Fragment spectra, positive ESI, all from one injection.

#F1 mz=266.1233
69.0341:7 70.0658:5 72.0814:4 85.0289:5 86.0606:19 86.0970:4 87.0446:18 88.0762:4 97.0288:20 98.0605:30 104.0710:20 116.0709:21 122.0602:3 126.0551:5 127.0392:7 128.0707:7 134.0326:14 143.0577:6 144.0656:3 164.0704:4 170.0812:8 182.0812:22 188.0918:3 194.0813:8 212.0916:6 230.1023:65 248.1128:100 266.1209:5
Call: Likely formula C10H19NO7 ([M+H]+, ion C10H20NO7+). Elutes at 16 s.
Peak assignments: m/z 266.1209 precursor | m/z 248.1128 C10H18NO6+ | m/z 230.1023 C10H16NO5+ | m/z 212.0916 C10H14NO4+ | m/z 194.0813 C10H12NO3+ | m/z 182.0812 C9H12NO3+ | m/z 170.0812 C8H12NO3+ | m/z 128.0707 C6H10NO2+ | m/z 127.0392 C6H7O3+ | m/z 126.0551 C6H8NO2+ | m/z 116.0709 C5H10NO2+ | m/z 104.0710 C4H10NO2+ | m/z 98.0605 C5H8NO+ | m/z 97.0288 C5H5O2+ | m/z 87.0446 C4H7O2+ | m/z 86.0606 C4H8NO+ | m/z 85.0289 C4H5O2+ | m/z 72.0814 C4H10N+ | m/z 70.0658 C4H8N+ | m/z 69.0341 C4H5O+
Candidates for C10H19NO7 [M+H]+, with the chance of each: 1-[(3-carboxypropyl)amino]-1-deoxy-fructofuranose, O=C(O)CCCNCC1(O)OC(CO)C(O)C1O, p=0.30 | O=C(O)CCCNCC1(O)OCC(O)C(O)C1O, p=0.09 | O=C(O)CCCNC1C(O)OC(CO)C(O)C1O, p=0.06 | O=C(O)CCCNCC(=O)C(O)C(O)C(O)CO, p=0.04 | O=C(O)CCCNCC1OC(O)(CO)C(O)C1O, p=0.03 | something else, p=0.48

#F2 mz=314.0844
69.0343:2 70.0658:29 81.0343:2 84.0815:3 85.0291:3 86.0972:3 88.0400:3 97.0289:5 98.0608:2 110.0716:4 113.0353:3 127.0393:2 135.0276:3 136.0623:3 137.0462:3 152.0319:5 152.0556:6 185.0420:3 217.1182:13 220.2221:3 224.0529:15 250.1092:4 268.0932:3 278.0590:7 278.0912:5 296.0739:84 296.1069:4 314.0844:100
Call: The ion is C11H17NNaO8+. This ion alone may not settle the call. Elutes at 19 s.
Peak assignments: m/z 314.0844 precursor | m/z 296.0739 C11H15NNaO7+ | m/z 224.0529 C8H11NNaO5+ | m/z 152.0556 C4H10NO5+ | m/z 152.0319 C5H7NNaO3+ | m/z 97.0289 C5H5O2+ | m/z 70.0658 C4H8N+

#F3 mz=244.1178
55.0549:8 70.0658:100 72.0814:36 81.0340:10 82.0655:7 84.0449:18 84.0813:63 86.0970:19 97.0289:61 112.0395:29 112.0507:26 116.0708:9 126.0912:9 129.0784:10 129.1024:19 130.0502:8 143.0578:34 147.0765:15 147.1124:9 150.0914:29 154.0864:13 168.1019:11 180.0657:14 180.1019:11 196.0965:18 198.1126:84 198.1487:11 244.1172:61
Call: The ion is C11H18NO5+. Likely class: Carboxylic acids and derivatives. Elutes at 20 s.
Peak assignments: m/z 244.1172 precursor | m/z 198.1126 C10H16NO3+ | m/z 196.0965 C10H14NO3+ | m/z 180.1019 C10H14NO2+ | m/z 180.0657 C9H10NO3+ | m/z 168.1019 C9H14NO2+ | m/z 154.0864 C8H12NO2+ | m/z 150.0914 C9H12NO+ | m/z 130.0502 C5H8NO3+ | m/z 126.0912 C7H12NO+ | m/z 116.0708 C5H10NO2+ | m/z 112.0395 C5H6NO2+ | m/z 97.0289 C5H5O2+ | m/z 86.0970 C5H12N+ | m/z 84.0813 C5H10N+ | m/z 84.0449 C4H6NO+ | m/z 82.0655 C5H8N+ | m/z 81.0340 C5H5O+ | m/z 72.0814 C4H10N+ | m/z 70.0658 C4H8N+ | m/z 55.0549 C4H7+

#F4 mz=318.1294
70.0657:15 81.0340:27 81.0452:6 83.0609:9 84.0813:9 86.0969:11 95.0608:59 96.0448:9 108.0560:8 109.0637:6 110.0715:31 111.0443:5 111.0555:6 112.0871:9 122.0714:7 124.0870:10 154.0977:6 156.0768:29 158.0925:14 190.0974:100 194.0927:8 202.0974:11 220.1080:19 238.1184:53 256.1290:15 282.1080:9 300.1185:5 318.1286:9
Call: Likely formula C12H19N3O7 ([M+H]+, ion C12H20N3O7+). Likely class: Carboxylic acids and derivatives. Elutes at 19 s.
Peak assignments: m/z 318.1286 precursor | m/z 256.1290 C11H18N3O4+ | m/z 238.1184 C11H16N3O3+ | m/z 220.1080 C11H14N3O2+ | m/z 202.0974 C11H12N3O+ | m/z 194.0927 C9H12N3O2+ | m/z 190.0974 C10H12N3O+ | m/z 158.0925 C6H12N3O2+ | m/z 156.0768 C6H10N3O2+ | m/z 154.0977 C7H12N3O+ | m/z 124.0870 C6H10N3+ | m/z 122.0714 C6H8N3+ | m/z 112.0871 C5H10N3+ | m/z 111.0555 C5H7N2O+ | m/z 111.0443 C6H7O2+ | m/z 110.0715 C5H8N3+ | m/z 108.0560 C5H6N3+ | m/z 96.0448 C5H6NO+ | m/z 95.0608 C5H7N2+ | m/z 86.0969 C5H12N+ | m/z 84.0813 C5H10N+ | m/z 83.0609 C4H7N2+ | m/z 81.0452 C4H5N2+ | m/z 81.0340 C5H5O+ | m/z 70.0657 C4H8N+
Candidates for C12H19N3O7 [M+H]+, with the chance of each: <small>D</small>-Fructose-<small>L</small>-histidine, O=C(O)C(Cc1cnc[nH]1)NCC(=O)C(O)C(O)C(O)CO, p=0.20 | N-(1-Deoxy-1-fructosyl)histidine, O=C(O)C(Cc1c[nH]cn1)NCC1(O)OC(CO)C(O)C1O, p=0.12 | O=C(O)C(Cc1cnc[nH]1)NCC1(O)OCC(O)C(O)C1O, p=0.05 | something else, p=0.63

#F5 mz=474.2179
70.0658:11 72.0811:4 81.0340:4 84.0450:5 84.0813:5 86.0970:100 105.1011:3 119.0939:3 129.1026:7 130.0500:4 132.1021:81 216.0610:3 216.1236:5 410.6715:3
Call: The ion is C18H36NO13+. This ion alone may not settle the call. Elutes at 21 s.
Peak assignments: m/z 216.1236 C10H18NO4+ | m/z 132.1021 C6H14NO2+ | m/z 86.0970 C5H12N+ | m/z 84.0813 C5H10N+ | m/z 84.0450 C4H6NO+ | m/z 81.0340 C5H5O+ | m/z 72.0811 C4H10N+ | m/z 70.0658 C4H8N+

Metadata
The study covers: Botrytis cinerea, Bacillus subtilis
Acquired on: Q Exactive HF
Study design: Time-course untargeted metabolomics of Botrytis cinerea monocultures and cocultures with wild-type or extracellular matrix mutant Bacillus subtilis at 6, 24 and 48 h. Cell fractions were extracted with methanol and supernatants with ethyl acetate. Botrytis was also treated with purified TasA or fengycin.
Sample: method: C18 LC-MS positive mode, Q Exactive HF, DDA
Study: Botrytis-Bacillus - Interaction
Keywords: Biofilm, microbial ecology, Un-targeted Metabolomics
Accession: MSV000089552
